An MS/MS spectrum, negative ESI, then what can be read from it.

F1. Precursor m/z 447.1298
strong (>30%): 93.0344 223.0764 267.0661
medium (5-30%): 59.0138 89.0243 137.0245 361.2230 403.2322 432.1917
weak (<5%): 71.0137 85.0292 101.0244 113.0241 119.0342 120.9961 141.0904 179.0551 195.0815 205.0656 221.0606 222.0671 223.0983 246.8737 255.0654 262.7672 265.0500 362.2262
C22H23O10-; most likely C22H24O10 as [M-H]-. No structure assigned. Collision energy 27.5.
Fragment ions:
- m/z 59.0138 C2H3O2-
- m/z 71.0137 C3H3O2-
- m/z 89.0243 C3H5O3-
- m/z 93.0344 C6H5O-
- m/z 137.0245 C7H5O3-
- m/z 223.0764 C15H11O2-
- m/z 267.0661 C16H11O4-

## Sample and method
Source given for the study: Selaginella moellendorffii
Instrument: Q Exactive
Dataset: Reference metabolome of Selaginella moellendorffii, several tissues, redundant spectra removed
